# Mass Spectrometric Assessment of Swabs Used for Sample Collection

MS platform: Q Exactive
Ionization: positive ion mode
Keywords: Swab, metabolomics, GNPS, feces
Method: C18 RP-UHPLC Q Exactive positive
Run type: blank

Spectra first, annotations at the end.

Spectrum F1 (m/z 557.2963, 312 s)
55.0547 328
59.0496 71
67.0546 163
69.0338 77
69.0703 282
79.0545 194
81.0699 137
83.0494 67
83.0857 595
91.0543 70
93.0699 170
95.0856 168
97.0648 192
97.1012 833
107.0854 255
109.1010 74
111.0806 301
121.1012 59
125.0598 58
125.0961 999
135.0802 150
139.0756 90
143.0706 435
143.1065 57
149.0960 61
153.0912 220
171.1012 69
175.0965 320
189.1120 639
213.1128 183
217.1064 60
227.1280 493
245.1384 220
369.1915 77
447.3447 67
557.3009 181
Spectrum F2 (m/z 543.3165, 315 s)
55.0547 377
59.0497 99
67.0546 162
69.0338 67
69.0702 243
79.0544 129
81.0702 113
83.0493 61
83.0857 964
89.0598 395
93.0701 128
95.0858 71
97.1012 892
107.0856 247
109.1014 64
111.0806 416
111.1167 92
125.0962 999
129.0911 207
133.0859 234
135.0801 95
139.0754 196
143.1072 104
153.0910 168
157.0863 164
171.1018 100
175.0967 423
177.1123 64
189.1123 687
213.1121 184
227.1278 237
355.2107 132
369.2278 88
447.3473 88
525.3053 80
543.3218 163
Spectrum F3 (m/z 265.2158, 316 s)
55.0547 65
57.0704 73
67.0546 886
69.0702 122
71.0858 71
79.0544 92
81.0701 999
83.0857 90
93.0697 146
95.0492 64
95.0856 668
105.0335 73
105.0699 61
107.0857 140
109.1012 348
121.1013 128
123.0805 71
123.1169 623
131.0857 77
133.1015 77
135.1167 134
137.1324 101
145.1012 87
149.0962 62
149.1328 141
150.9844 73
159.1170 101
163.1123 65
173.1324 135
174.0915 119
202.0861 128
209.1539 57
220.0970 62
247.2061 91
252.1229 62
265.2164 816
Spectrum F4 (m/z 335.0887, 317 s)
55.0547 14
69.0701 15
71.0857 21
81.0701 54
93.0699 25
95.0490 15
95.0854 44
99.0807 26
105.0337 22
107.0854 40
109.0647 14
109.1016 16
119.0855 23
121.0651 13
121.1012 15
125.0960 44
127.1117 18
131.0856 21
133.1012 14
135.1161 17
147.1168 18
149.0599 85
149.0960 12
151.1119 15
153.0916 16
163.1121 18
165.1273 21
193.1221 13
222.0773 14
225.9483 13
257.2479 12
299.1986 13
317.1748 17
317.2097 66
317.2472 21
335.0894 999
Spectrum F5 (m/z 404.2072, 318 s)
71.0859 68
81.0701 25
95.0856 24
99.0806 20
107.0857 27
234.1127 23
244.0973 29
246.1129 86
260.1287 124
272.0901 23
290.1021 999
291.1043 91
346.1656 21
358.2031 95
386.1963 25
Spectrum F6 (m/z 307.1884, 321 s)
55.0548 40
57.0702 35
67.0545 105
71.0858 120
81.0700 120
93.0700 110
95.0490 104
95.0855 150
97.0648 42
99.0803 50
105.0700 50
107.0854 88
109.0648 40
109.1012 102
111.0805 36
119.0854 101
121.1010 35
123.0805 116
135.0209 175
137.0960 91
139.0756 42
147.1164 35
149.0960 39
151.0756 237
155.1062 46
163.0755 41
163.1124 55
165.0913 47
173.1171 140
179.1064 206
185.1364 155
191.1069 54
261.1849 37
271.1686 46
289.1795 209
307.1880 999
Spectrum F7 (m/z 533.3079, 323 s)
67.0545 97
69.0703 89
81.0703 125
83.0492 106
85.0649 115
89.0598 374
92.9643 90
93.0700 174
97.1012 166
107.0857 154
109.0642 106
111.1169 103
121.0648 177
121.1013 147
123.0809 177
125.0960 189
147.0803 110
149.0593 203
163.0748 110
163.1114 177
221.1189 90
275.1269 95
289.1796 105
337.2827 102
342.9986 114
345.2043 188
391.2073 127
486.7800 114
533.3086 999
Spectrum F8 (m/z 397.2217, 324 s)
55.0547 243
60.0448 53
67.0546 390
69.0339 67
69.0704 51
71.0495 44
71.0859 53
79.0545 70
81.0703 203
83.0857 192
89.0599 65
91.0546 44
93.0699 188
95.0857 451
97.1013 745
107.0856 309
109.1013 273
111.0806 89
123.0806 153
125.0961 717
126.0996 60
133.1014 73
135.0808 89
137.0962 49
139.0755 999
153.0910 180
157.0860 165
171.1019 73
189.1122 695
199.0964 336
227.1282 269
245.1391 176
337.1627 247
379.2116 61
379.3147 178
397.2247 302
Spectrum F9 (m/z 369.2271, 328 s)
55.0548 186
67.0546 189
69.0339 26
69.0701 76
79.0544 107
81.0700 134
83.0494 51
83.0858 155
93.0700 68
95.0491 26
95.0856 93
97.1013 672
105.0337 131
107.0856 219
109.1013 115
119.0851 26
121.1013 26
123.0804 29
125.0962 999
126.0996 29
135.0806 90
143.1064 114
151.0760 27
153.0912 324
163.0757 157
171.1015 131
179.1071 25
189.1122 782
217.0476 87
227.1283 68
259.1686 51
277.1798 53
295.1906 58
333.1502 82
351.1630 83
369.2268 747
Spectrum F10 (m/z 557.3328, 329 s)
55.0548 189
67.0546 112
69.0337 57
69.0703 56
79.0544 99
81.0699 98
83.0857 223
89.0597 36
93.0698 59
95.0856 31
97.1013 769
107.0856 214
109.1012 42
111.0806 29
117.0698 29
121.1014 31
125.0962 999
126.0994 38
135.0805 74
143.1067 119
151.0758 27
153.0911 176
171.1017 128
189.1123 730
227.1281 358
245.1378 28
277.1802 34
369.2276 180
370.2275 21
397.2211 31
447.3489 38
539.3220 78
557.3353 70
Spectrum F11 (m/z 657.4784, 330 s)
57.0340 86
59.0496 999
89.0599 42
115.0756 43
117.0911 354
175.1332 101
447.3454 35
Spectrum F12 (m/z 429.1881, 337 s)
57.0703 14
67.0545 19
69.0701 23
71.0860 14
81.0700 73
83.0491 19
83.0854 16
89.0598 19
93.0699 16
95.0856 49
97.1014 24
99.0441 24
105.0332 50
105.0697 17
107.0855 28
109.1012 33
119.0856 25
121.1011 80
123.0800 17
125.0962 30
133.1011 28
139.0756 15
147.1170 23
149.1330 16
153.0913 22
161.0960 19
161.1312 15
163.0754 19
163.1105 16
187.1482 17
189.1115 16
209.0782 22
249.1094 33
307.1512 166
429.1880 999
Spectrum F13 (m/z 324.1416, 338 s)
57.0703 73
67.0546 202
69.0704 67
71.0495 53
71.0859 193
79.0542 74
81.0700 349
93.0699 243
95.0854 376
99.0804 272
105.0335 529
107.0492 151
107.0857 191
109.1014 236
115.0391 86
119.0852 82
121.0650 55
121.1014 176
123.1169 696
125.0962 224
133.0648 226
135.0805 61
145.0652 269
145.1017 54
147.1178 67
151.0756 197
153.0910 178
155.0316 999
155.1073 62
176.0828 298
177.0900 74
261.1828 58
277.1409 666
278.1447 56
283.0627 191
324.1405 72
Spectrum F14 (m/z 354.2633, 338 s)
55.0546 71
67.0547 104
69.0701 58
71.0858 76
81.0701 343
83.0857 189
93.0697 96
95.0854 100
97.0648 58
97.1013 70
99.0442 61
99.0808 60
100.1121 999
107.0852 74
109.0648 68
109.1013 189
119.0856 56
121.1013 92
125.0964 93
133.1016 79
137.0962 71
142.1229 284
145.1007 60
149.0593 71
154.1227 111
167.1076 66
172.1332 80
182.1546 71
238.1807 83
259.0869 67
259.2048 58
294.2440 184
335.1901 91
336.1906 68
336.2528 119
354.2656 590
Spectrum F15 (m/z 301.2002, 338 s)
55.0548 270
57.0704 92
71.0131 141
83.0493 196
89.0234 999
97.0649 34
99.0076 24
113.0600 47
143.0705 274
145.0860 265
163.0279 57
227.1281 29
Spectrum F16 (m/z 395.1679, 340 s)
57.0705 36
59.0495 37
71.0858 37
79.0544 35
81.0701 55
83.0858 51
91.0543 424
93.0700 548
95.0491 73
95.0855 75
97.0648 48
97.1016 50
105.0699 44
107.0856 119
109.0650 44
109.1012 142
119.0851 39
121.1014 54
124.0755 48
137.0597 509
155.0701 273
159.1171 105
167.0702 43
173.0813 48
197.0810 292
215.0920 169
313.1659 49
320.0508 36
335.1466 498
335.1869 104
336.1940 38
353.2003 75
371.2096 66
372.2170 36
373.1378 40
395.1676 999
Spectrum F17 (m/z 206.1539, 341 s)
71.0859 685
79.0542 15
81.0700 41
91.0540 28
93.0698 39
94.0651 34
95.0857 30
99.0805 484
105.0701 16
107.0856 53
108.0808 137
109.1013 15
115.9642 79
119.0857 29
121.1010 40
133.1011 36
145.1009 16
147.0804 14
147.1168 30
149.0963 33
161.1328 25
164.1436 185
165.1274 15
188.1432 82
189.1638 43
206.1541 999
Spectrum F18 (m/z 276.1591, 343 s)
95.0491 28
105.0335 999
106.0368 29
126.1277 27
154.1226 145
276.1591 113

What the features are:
F1 (557.2963): Ion formula C28H45O11+; adduct and structure open. Confidence 0.95.
Peak assignments: 55.0547 = C4H7+ | 59.0496 = C3H7O+ | 67.0546 = C5H7+ | 69.0338 = C4H5O+ | 69.0703 = C5H9+ | 79.0545 = C6H7+ | 81.0699 = C6H9+ | 83.0494 = C5H7O+ | 83.0857 = C6H11+ | 91.0543 = C7H7+ | 93.0699 = C7H9+ | 95.0856 = C7H11+ | 97.0648 = C6H9O+ | 97.1012 = C7H13+ | 107.0854 = C8H11+ | 109.1010 = C8H13+ | 111.0806 = C7H11O+ | 121.1012 = C9H13+ | 125.0598 = C7H9O2+ | 125.0961 = C8H13O+ | 135.0802 = C9H11O+ | 139.0756 = C8H11O2+ | 143.0706 = C7H11O3+ | 143.1065 = C8H15O2+ | 149.0960 = C10H13O+ | 153.0912 = C9H13O2+ | 171.1012 = C9H15O3+ | 175.0965 = C8H15O4+ | 189.1120 = C9H17O4+ | 213.1128 = C11H17O4+ | 217.1064 = C10H17O5+ | 227.1280 = C12H19O4+ | 245.1384 = C12H21O5+ | 369.1915 = C19H29O7+ | 557.3009 = C28H45O11+ (precursor)
F2 (543.3165): Ion formula C28H47O10+; adduct and structure open. Another ion of the same compound would help confirm this. Confidence 0.91.
Peak assignments: 55.0547 = C4H7+ | 59.0497 = C3H7O+ | 67.0546 = C5H7+ | 69.0338 = C4H5O+ | 69.0702 = C5H9+ | 79.0544 = C6H7+ | 81.0702 = C6H9+ | 83.0493 = C5H7O+ | 83.0857 = C6H11+ | 89.0598 = C4H9O2+ | 93.0701 = C7H9+ | 95.0858 = C7H11+ | 97.1012 = C7H13+ | 107.0856 = C8H11+ | 109.1014 = C8H13+ | 111.0806 = C7H11O+ | 111.1167 = C8H15+ | 125.0962 = C8H13O+ | 129.0911 = C7H13O2+ | 133.0859 = C6H13O3+ | 135.0801 = C9H11O+ | 139.0754 = C8H11O2+ | 143.1072 = C8H15O2+ | 153.0910 = C9H13O2+ | 157.0863 = C8H13O3+ | 171.1018 = C9H15O3+ | 175.0967 = C8H15O4+ | 177.1123 = C8H17O4+ | 189.1123 = C9H17O4+ | 213.1121 = C11H17O4+ | 227.1278 = C12H19O4+ | 355.2107 = C19H31O6+ | 369.2278 = C20H33O6+ | 525.3053 = C28H45O9+ | 543.3218 = C28H47O10+ (precursor)
F3 (265.2158): Ion formula C17H29O2+; adduct and structure open. Confidence 1.00.
Peak assignments: 55.0547 = C4H7+ | 57.0704 = C4H9+ | 67.0546 = C5H7+ | 69.0702 = C5H9+ | 71.0858 = C5H11+ | 79.0544 = C6H7+ | 81.0701 = C6H9+ | 83.0857 = C6H11+ | 93.0697 = C7H9+ | 95.0492 = C6H7O+ | 95.0856 = C7H11+ | 105.0335 = C7H5O+ | 105.0699 = C8H9+ | 107.0857 = C8H11+ | 109.1012 = C8H13+ | 121.1013 = C9H13+ | 123.0805 = C8H11O+ | 123.1169 = C9H15+ | 131.0857 = C10H11+ | 133.1015 = C10H13+ | 135.1167 = C10H15+ | 137.1324 = C10H17+ | 145.1012 = C11H13+ | 149.0962 = C10H13O+ | 149.1328 = C11H17+ | 163.1123 = C11H15O+ | 209.1539 = C13H21O2+ | 247.2061 = C17H27O+ | 265.2164 = C17H29O2+ (precursor)
F4 (335.0887): Ion formula C15H20KO6+; adduct and structure open. Another ion of the same compound would help confirm this.
Peak assignments: 55.0547 = C4H7+ | 69.0701 = C5H9+ | 71.0857 = C5H11+ | 81.0701 = C6H9+ | 93.0699 = C7H9+ | 95.0490 = C6H7O+ | 95.0854 = C7H11+ | 99.0807 = C6H11O+ | 105.0337 = C7H5O+ | 107.0854 = C8H11+ | 109.0647 = C7H9O+ | 109.1016 = C8H13+ | 119.0855 = C9H11+ | 121.0651 = C8H9O+ | 121.1012 = C9H13+ | 125.0960 = C8H13O+ | 127.1117 = C8H15O+ | 131.0856 = C10H11+ | 133.1012 = C10H13+ | 135.1161 = C10H15+ | 147.1168 = C11H15+ | 149.0599 = C9H9O2+ | 149.0960 = C10H13O+ | 151.1119 = C10H15O+ | 153.0916 = C9H13O2+ | 163.1121 = C11H15O+ | 165.1273 = C11H17O+ | 193.1221 = C12H17O2+ | 335.0894 = C15H20KO6+ (precursor)
F5 (404.2072): Formula C22H29NO6 ([M+H]+), rings plus double bonds: 9. No structure assigned.
Peak assignments: 71.0859 = C5H11+ | 246.1129 = C14H16NO3+ | 260.1287 = C15H18NO3+ | 290.1021 = C15H16NO5+ | 358.2031 = C21H28NO4+
F6 (307.1884): Ion formula C18H27O4+; adduct and structure open. Another ion of the same compound would help confirm this.
Peak assignments: 55.0548 = C4H7+ | 57.0702 = C4H9+ | 67.0545 = C5H7+ | 71.0858 = C5H11+ | 81.0700 = C6H9+ | 93.0700 = C7H9+ | 95.0490 = C6H7O+ | 95.0855 = C7H11+ | 97.0648 = C6H9O+ | 99.0803 = C6H11O+ | 105.0700 = C8H9+ | 107.0854 = C8H11+ | 109.0648 = C7H9O+ | 109.1012 = C8H13+ | 111.0805 = C7H11O+ | 119.0854 = C9H11+ | 121.1010 = C9H13+ | 123.0805 = C8H11O+ | 137.0960 = C9H13O+ | 139.0756 = C8H11O2+ | 147.1164 = C11H15+ | 149.0960 = C10H13O+ | 151.0756 = C9H11O2+ | 155.1062 = C9H15O2+ | 163.0755 = C10H11O2+ | 163.1124 = C11H15O+ | 165.0913 = C10H13O2+ | 173.1171 = C9H17O3+ | 179.1064 = C11H15O2+ | 191.1069 = C12H15O2+ | 261.1849 = C17H25O2+ | 271.1686 = C18H23O2+ | 289.1795 = C18H25O3+ | 307.1880 = C18H27O4+ (precursor)
F7 (533.3079): Ion formula C28H46NaO8+; adduct and structure open. Another ion of the same compound would help confirm this. Confidence 0.92.
Peak assignments: 67.0545 = C5H7+ | 69.0703 = C5H9+ | 81.0703 = C6H9+ | 83.0492 = C5H7O+ | 85.0649 = C5H9O+ | 93.0700 = C7H9+ | 97.1012 = C7H13+ | 107.0857 = C8H11+ | 109.0642 = C7H9O+ | 111.1169 = C8H15+ | 121.0648 = C8H9O+ | 121.1013 = C9H13+ | 123.0809 = C8H11O+ | 125.0960 = C8H13O+ | 147.0803 = C10H11O+ | 149.0593 = C9H9O2+ | 163.0748 = C10H11O2+ | 163.1114 = C11H15O+ | 275.1269 = C16H19O4+ | 289.1796 = C18H25O3+ | 345.2043 = C19H30NaO4+ | 533.3086 = C28H46NaO8+ (precursor)
F8 (397.2217): Tentative composition C21H33O7+. Another ion of the same compound would help confirm this. Confidence 0.84.
Peak assignments: 55.0547 = C4H7+ | 67.0546 = C5H7+ | 69.0339 = C4H5O+ | 69.0704 = C5H9+ | 71.0495 = C4H7O+ | 71.0859 = C5H11+ | 79.0545 = C6H7+ | 81.0703 = C6H9+ | 83.0857 = C6H11+ | 89.0599 = C4H9O2+ | 91.0546 = C7H7+ | 93.0699 = C7H9+ | 95.0857 = C7H11+ | 97.1013 = C7H13+ | 107.0856 = C8H11+ | 109.1013 = C8H13+ | 111.0806 = C7H11O+ | 123.0806 = C8H11O+ | 125.0961 = C8H13O+ | 133.1014 = C10H13+ | 135.0808 = C9H11O+ | 137.0962 = C9H13O+ | 139.0755 = C8H11O2+ | 153.0910 = C9H13O2+ | 157.0860 = C8H13O3+ | 171.1019 = C9H15O3+ | 189.1122 = C9H17O4+ | 199.0964 = C10H15O4+ | 227.1282 = C12H19O4+ | 245.1391 = C12H21O5+ | 379.2116 = C21H31O6+ | 397.2247 = C21H33O7+ (precursor)
F9 (369.2271): Ion formula C20H33O6+; adduct and structure open.
Peak assignments: 55.0548 = C4H7+ | 67.0546 = C5H7+ | 69.0701 = C5H9+ | 79.0544 = C6H7+ | 81.0700 = C6H9+ | 83.0494 = C5H7O+ | 83.0858 = C6H11+ | 93.0700 = C7H9+ | 95.0856 = C7H11+ | 97.1013 = C7H13+ | 105.0337 = C7H5O+ | 107.0856 = C8H11+ | 109.1013 = C8H13+ | 125.0962 = C8H13O+ | 135.0806 = C9H11O+ | 143.1064 = C8H15O2+ | 153.0912 = C9H13O2+ | 163.0757 = C10H11O2+ | 171.1015 = C9H15O3+ | 189.1122 = C9H17O4+ | 227.1283 = C12H19O4+ | 259.1686 = C17H23O2+ | 277.1798 = C17H25O3+ | 295.1906 = C17H27O4+ | 369.2268 = C20H33O6+ (precursor)
F10 (557.3328): Ion formula C29H49O10+; adduct and structure open. Confidence 0.91.
Peak assignments: 55.0548 = C4H7+ | 67.0546 = C5H7+ | 69.0337 = C4H5O+ | 69.0703 = C5H9+ | 79.0544 = C6H7+ | 81.0699 = C6H9+ | 83.0857 = C6H11+ | 93.0698 = C7H9+ | 97.1013 = C7H13+ | 107.0856 = C8H11+ | 109.1012 = C8H13+ | 125.0962 = C8H13O+ | 135.0805 = C9H11O+ | 143.1067 = C8H15O2+ | 153.0911 = C9H13O2+ | 171.1017 = C9H15O3+ | 189.1123 = C9H17O4+ | 227.1281 = C12H19O4+ | 369.2276 = C20H33O6+ | 539.3220 = C29H47O9+ | 557.3353 = C29H49O10+ (precursor)
F11 (657.4784): Best structure, with high confidence: PPG (11), CC(O)COC(C)COC(C)COC(C)COC(C)COC(C)COC(C)COC(C)COC(C)COC(C)COC(C)CO (C33H68O12, [M+H]+). Confidence 0.93.
Structure candidates for C33H68O12 [M+H]+, most likely first: PPG (11), CC(O)COC(C)COC(C)COC(C)COC(C)COC(C)COC(C)COC(C)COC(C)COC(C)COC(C)CO: 0.93 | not listed: 0.07
Peak assignments: 57.0340 = C3H5O+ | 59.0496 = C3H7O+ | 89.0599 = C4H9O2+ (piece *COC(C)CO) | 115.0756 = C6H11O2+ | 117.0911 = C6H13O2+ | 175.1332 = C9H19O3+
F12 (429.1881): Likely formula C22H30O7 ([M+Na]+, ion C22H30NaO7+). Confidence 0.91.
Peak assignments: 57.0703 = C4H9+ | 67.0545 = C5H7+ | 69.0701 = C5H9+ | 71.0860 = C5H11+ | 81.0700 = C6H9+ | 83.0491 = C5H7O+ | 83.0854 = C6H11+ | 89.0598 = C4H9O2+ | 93.0699 = C7H9+ | 95.0856 = C7H11+ | 97.1014 = C7H13+ | 99.0441 = C5H7O2+ | 105.0332 = C7H5O+ | 105.0697 = C8H9+ | 107.0855 = C8H11+ | 109.1012 = C8H13+ | 119.0856 = C9H11+ | 121.1011 = C9H13+ | 123.0800 = C8H11O+ | 125.0962 = C8H13O+ | 133.1011 = C10H13+ | 139.0756 = C8H11O2+ | 147.1170 = C11H15+ | 149.1330 = C11H17+ | 153.0913 = C9H13O2+ | 161.0960 = C11H13O+ | 163.0754 = C10H11O2+ | 187.1482 = C14H19+ | 189.1115 = C9H17O4+ | 209.0782 = C9H14NaO4+ | 249.1094 = C12H18NaO4+ | 307.1512 = C15H24NaO5+ | 429.1880 = C22H30NaO7+ (precursor)
F13 (324.1416): Likely formula C14H23NO6 ([M+Na]+, ion C14H23NNaO6+). Confidence 0.91.
Peak assignments: 57.0703 = C4H9+ | 67.0546 = C5H7+ | 69.0704 = C5H9+ | 71.0495 = C4H7O+ | 71.0859 = C5H11+ | 79.0542 = C6H7+ | 81.0700 = C6H9+ | 93.0699 = C7H9+ | 95.0854 = C7H11+ | 99.0804 = C6H11O+ | 105.0335 = C7H5O+ | 107.0492 = C7H7O+ | 107.0857 = C8H11+ | 109.1014 = C8H13+ | 115.0391 = C5H7O3+ | 119.0852 = C9H11+ | 121.0650 = C8H9O+ | 121.1014 = C9H13+ | 123.1169 = C9H15+ | 125.0962 = C8H13O+ | 133.0648 = C9H9O+ | 135.0805 = C9H11O+ | 145.0652 = C10H9O+ | 145.1017 = C11H13+ | 147.1178 = C11H15+ | 151.0756 = C9H11O2+ | 153.0910 = C9H13O2+ | 155.0316 = C5H8NaO4+ | 155.1073 = C9H15O2+ | 176.0828 = C11H12O2+• | 324.1405 = C14H23NNaO6+ (precursor)
F14 (354.2633): Ion formula C20H36NO4+; adduct and structure open. Confidence 0.98.
Peak assignments: 55.0546 = C4H7+ | 67.0547 = C5H7+ | 69.0701 = C5H9+ | 71.0858 = C5H11+ | 81.0701 = C6H9+ | 83.0857 = C6H11+ | 93.0697 = C7H9+ | 95.0854 = C7H11+ | 97.0648 = C6H9O+ | 97.1013 = C7H13+ | 99.0442 = C5H7O2+ | 99.0808 = C6H11O+ | 100.1121 = C6H14N+ | 107.0852 = C8H11+ | 109.0648 = C7H9O+ | 109.1013 = C8H13+ | 119.0856 = C9H11+ | 121.1013 = C9H13+ | 125.0964 = C8H13O+ | 133.1016 = C10H13+ | 137.0962 = C9H13O+ | 142.1229 = C8H16NO+ | 145.1007 = C11H13+ | 149.0593 = C9H9O2+ | 154.1227 = C9H16NO+ | 167.1076 = C10H15O2+ | 172.1332 = C9H18NO2+ | 182.1546 = C11H20NO+ | 238.1807 = C14H24NO2+ | 259.2048 = C18H27O+ | 294.2440 = C18H32NO2+ | 336.2528 = C20H34NO3+ | 354.2656 = C20H36NO4+ (precursor)
F15 (301.2002): Ion formula C16H29O5+; adduct and structure open. Class: Fatty Acyls. Confidence 0.95.
Structure candidates for C16H28O5 [M+H]+, most likely first: C=C(C)COC(CC(=O)OCCCC)C(=O)OCCCC (in silico): 0.07 | C=CCCOC(CC(=O)OCCCC)C(=O)OCCCC (in silico): 0.03 | not listed: 0.90
Peak assignments: 55.0548 = C4H7+ | 57.0704 = C4H9+ | 71.0131 = C3H3O2+ | 83.0493 = C5H7O+ | 89.0234 = C3H5O3+ | 113.0600 = C6H9O2+ | 143.0705 = C7H11O3+ | 145.0860 = C7H13O3+
F16 (395.1679): Likely formula C18H28O8 ([M+Na]+, ion C18H28NaO8+). Confidence 0.92.
Peak assignments: 57.0705 = C4H9+ | 59.0495 = C3H7O+ | 71.0858 = C5H11+ | 79.0544 = C6H7+ | 81.0701 = C6H9+ | 83.0858 = C6H11+ | 91.0543 = C7H7+ | 93.0700 = C7H9+ | 95.0491 = C6H7O+ | 95.0855 = C7H11+ | 97.0648 = C6H9O+ | 97.1016 = C7H13+ | 105.0699 = C8H9+ | 107.0856 = C8H11+ | 109.0650 = C7H9O+ | 109.1012 = C8H13+ | 119.0851 = C9H11+ | 121.1014 = C9H13+ | 137.0597 = C8H9O2+ | 155.0701 = C8H11O3+ | 159.1171 = C12H15+ | 167.0702 = C9H11O3+ | 173.0813 = C8H13O4+ | 197.0810 = C10H13O4+ | 215.0920 = C10H15O5+ | 313.1659 = C16H25O6+ | 335.1466 = C16H24NaO6+ | 395.1676 = C18H28NaO8+ (precursor)
F17 (206.1539): Ion formula C13H20NO+; adduct and structure open.
Peak assignments: 71.0859 = C5H11+ | 81.0700 = C6H9+ | 91.0540 = C7H7+ | 93.0698 = C7H9+ | 94.0651 = C6H8N+ | 95.0857 = C7H11+ | 99.0805 = C6H11O+ | 107.0856 = C8H11+ | 108.0808 = C7H10N+ | 119.0857 = C9H11+ | 121.1010 = C9H13+ | 133.1011 = C10H13+ | 147.1168 = C11H15+ | 149.0963 = C10H13O+ | 164.1436 = C11H18N+ | 188.1432 = C13H18N+ | 206.1541 = C13H20NO+ (precursor)
F18 (276.1591): Likely formula C16H21NO3 ([M+H]+, ion C16H22NO3+). Confidence 0.78.
Peak assignments: 105.0335 = C7H5O+ | 154.1226 = C9H16NO+ | 276.1591 = C16H22NO3+ (precursor)
